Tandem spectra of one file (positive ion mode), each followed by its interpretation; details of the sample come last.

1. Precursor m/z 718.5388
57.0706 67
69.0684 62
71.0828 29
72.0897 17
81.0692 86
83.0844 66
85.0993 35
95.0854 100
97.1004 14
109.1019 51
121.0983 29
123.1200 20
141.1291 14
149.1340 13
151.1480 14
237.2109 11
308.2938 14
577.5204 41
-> Fragments are those of a phosphatidylethanolamine. Mass fits PE 34:1, C39H76NO8P, as [M+H]+. RT 1649 s.
Annotated peaks: 57.0706: C4H9+ | 81.0692: C6H9+ | 83.0844: C6H11+ | 95.0854: C7H11+ | 97.1004: C7H13+ | 151.1480: C11H19+ | 308.2938: C20H38NO+

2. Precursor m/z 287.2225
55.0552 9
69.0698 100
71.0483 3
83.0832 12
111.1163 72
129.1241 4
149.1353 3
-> Neutral formula C16H30O4 ([M+H]+); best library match 2,2,4-Trimethyl-1,3-pentadienol diisobutyrate, SMILES CC(C)C(=O)OCC(C)(C)C(OC(=O)C(C)C)C(C)C. Compound class: Organic acids and derivatives > Carboxylic acids and derivatives. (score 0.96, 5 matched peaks). RT 1667 s.
Annotated peaks: 69.0698: C5H9+ | 71.0483: C4H7O+ | 111.1163: C8H15+ (C8H16O4 lost)

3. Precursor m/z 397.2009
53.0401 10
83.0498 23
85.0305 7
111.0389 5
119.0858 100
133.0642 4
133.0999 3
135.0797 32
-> Ion formula C24H29O5+; adduct and structure open. RT 1530 s.
Annotated peaks: 119.0858: C9H11+ | 135.0797: C9H11O+
Chance of each structure for C24H30O6 [M+H-H2O]+: Dimethyldibenzylidene sorbitol, Cc1ccc(C2OC3COC(c4ccc(C)c(C)c4)OC3C(C(O)CO)O2)cc1C, p=0.21 | Cc1ccc(C)c(C2OC3COC(c4cc(C)ccc4C)OC3C(C(O)CO)O2)c1, p=0.07 | other, p=0.72

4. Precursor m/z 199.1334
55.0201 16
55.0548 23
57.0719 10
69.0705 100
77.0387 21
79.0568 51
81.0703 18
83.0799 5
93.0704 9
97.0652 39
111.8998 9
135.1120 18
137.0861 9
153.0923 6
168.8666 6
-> Ion formula C11H19O3+; adduct and structure open. RT 1118 s.
Annotated peaks: 55.0548: C4H7+ (C7H12O3 lost) | 69.0705: C5H9+ (C6H10O3 lost) | 77.0387: C6H5+ (C5H14O3 lost) | 81.0703: C6H9+ (C5H10O3 lost) | 93.0704: C7H9+ (C4H10O3 lost) | 97.0652: C6H9O+ (C5H10O2 lost)

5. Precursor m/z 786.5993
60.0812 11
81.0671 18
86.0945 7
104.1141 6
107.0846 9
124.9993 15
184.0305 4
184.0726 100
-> Lipid: PC 36:2 (C44H84NO8P, [M+H]+). Only the total of carbons and double bonds is known. RT 1650 s.
Annotated peaks: 60.0812: C3H10N+ | 107.0846: C8H11+ | 124.9993: C2H6O4P+ | 184.0726: C5H15NO4P+

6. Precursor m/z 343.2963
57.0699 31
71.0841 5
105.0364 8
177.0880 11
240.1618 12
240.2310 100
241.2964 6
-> Ion formula C19H39N2O3+; adduct and structure open. Likely class: Carboxylic acids and derivatives. RT 1421 s.
Annotated peaks: 57.0699: C4H9+ | 240.2310: C15H30NO+ (C4H9NO2 lost)

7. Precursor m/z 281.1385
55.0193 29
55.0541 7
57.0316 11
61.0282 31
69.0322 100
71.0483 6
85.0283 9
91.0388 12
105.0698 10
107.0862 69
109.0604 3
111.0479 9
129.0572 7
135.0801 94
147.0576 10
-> Ion formula C15H21O5+; adduct and structure open. This ion alone may not settle the call. RT 1528 s.
Annotated peaks: 55.0541: C4H7+ | 61.0282: C2H5O2+ | 69.0322: C4H5O+ | 71.0483: C4H7O+ | 85.0283: C4H5O2+ (C11H16O3 lost) | 91.0388: C3H7O3+ (C12H14O2 lost) | 105.0698: C8H9+ (C7H12O5 lost) | 135.0801: C9H11O+ (C6H10O4 lost)

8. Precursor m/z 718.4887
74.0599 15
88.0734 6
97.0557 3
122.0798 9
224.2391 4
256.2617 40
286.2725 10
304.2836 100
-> Not annotated. RT 1549 s.

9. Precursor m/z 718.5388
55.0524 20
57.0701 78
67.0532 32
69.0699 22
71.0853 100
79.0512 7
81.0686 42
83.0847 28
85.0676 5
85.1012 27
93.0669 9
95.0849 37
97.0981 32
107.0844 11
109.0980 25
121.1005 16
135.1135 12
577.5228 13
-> Ion formula C39H77NO8P+; adduct and structure open. Likely class: Glycerophospholipids. RT 1608 s.
Annotated peaks: 57.0701: C4H9+ | 67.0532: C5H7+ | 69.0699: C5H9+ | 71.0853: C5H11+ | 81.0686: C6H9+ | 83.0847: C6H11+ | 85.1012: C6H13+ | 95.0849: C7H11+ | 107.0844: C8H11+ | 121.1005: C9H13+

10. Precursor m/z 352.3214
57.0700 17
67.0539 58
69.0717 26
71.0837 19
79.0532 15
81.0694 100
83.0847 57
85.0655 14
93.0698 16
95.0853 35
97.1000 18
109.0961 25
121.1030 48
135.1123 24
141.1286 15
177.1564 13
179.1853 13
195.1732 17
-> Ion formula C22H42NO2+; adduct and structure open. RT 1713 s.
Annotated peaks: 57.0700: C4H9+ | 67.0539: C5H7+ | 79.0532: C6H7+ | 81.0694: C6H9+ | 83.0847: C6H11+ | 93.0698: C7H9+ | 95.0853: C7H11+ | 97.1000: C7H13+ | 195.1732: C13H23O+ (C9H19NO lost)

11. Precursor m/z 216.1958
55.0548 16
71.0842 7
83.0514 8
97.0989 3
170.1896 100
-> C12H26NO2+; most likely C12H25NO2 as [M+H]+. No structure assigned. Likely class: Carboxylic acids and derivatives. RT 1248 s.
Annotated peaks: 55.0548: C4H7+ (C8H19NO2 lost) | 170.1896: C11H24N+ (CH2O2 lost)
Chance of each structure for C12H25NO2 [M+H]+: 2-aminododecanoic acid, CCCCCCCCCCC(N)C(=O)O, p=0.46 | CC(C)CCCCCCCC(N)C(=O)O (in silico), p=0.08 | other, p=0.46

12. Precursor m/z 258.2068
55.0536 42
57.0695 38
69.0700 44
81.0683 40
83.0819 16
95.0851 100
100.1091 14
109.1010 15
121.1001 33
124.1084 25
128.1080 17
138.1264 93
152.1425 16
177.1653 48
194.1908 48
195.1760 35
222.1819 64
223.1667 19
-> Ion formula C14H28NO3+; adduct and structure open. RT 1345 s.
Annotated peaks: 55.0536: C4H7+ | 57.0695: C4H9+ | 69.0700: C5H9+ (C9H19NO3 lost) | 95.0851: C7H11+ (C7H17NO3 lost) | 109.1010: C8H13+ (C6H15NO3 lost) | 121.1001: C9H13+ (C5H15NO3 lost) | 138.1264: C9H16N+ (C5H12O3 lost) | 152.1425: C10H18N+ (C4H10O3 lost)

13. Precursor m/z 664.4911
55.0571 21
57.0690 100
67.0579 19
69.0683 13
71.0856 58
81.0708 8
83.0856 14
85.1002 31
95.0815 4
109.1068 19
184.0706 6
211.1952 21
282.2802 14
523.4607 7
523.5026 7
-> Ion formula C35H71NO8P+; adduct and structure open. Likely class: Glycerophospholipids. RT 1731 s.
Annotated peaks: 57.0690: C4H9+ | 71.0856: C5H11+ | 83.0856: C6H11+ | 85.1002: C6H13+

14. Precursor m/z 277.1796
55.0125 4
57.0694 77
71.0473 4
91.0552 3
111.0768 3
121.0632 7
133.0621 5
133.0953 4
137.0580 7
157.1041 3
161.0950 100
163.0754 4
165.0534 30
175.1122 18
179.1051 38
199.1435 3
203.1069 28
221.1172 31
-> Ion formula C17H25O3+; adduct and structure open. RT 1609 s.
Annotated peaks: 57.0694: C4H9+ | 161.0950: C11H13O+ (C6H12O2 lost) | 163.0754: C10H11O2+ (C7H14O lost) | 165.0534: C9H9O3+ (C8H16 lost) | 179.1051: C11H15O2+ (C6H10O lost) | 221.1172: C13H17O3+ (C4H8 lost)
Chance of each structure for C17H24O3 [M+H]+: CC(C)(C)C1=CC(=CC(=O)CO)C=C(C(C)(C)C)C1=O, p=0.10 | other, p=0.90

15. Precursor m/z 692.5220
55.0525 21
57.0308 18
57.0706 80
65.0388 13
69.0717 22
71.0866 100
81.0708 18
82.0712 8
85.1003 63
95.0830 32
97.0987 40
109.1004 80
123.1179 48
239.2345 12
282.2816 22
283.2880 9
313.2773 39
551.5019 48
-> [M+H]+ of PE 32:0, C37H74NO8P (rule-based lipid annotation). RT 1694 s.
Annotated peaks: 57.0706: C4H9+ | 65.0388: C5H5+ | 85.1003: C6H13+ | 109.1004: C8H13+ | 551.5019: C35H67O4+ (C2H8NO4P lost)

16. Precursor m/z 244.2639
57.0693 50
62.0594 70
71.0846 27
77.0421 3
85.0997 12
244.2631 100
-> C15H34NO+; most likely C15H33NO as [M+H]+. No structure assigned. RT 1518 s.
Annotated peaks: 57.0693: C4H9+ (C11H25NO lost) | 62.0594: C2H8NO+ (C13H26 lost) | 71.0846: C5H11+ (C10H23NO lost) | 244.2631: C15H34NO+ precursor
Chance of each structure for C15H33NO [M+H]+: 2-(tridecan-2-ylamino)ethanol, CCCCCCCCCCCC(C)NCCO, p=0.16 | other, p=0.84

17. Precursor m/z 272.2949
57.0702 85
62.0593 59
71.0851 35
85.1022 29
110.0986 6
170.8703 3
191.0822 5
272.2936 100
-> C17H38NO+; most likely C17H37NO as [M+H]+. No structure assigned. RT 1600 s.
Annotated peaks: 57.0702: C4H9+ | 62.0593: C2H8NO+ | 71.0851: C5H11+ | 272.2936: C17H38NO+ precursor
Chance of each structure for C17H37NO [M+H]+: CCCCCCCCCCCCCC(C)NCCO (in silico), p=0.12 | 2-pentadecoxyethanamine, CCCCCCCCCCCCCCCOCCN, p=0.10 | other, p=0.78

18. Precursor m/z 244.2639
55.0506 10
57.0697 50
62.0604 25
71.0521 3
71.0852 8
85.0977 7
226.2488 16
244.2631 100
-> C15H34NO+; most likely C15H33NO as [M+H]+. No structure assigned. RT 1544 s.
Annotated peaks: 57.0697: C4H9+ (C11H25NO lost) | 62.0604: C2H8NO+ (C13H26 lost) | 71.0852: C5H11+ (C10H23NO lost) | 244.2631: C15H34NO+ precursor
Chance of each structure for C15H33NO [M+H]+: 2-(tridecan-2-ylamino)ethanol, CCCCCCCCCCCC(C)NCCO, p=0.15 | other, p=0.85

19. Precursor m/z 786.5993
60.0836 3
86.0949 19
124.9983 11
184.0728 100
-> Level 3: PC 36:2 | C44H84NO8P | [M+H]+. RT 1706 s.
Annotated peaks: 184.0728: C5H15NO4P+

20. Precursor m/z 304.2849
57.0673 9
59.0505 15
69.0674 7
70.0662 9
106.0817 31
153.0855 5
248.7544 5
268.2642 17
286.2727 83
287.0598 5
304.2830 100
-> Ion formula C17H38NO3+; adduct and structure open. RT 1065 s.
Annotated peaks: 286.2727: C17H36NO2+ (H2O lost) | 304.2830: C17H38NO3+ precursor

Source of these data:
Source: Vibrio cholerae
Mass spectrometer: 6530A Q-TOF LC/MS
Run details: medium: Lysogeny Broth; strain: O1 El Tor A1552 smooth variant
Project: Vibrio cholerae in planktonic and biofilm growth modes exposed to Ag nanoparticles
Tags: vibrio cholerae, silver nanoparticles, planktonic, biofilm
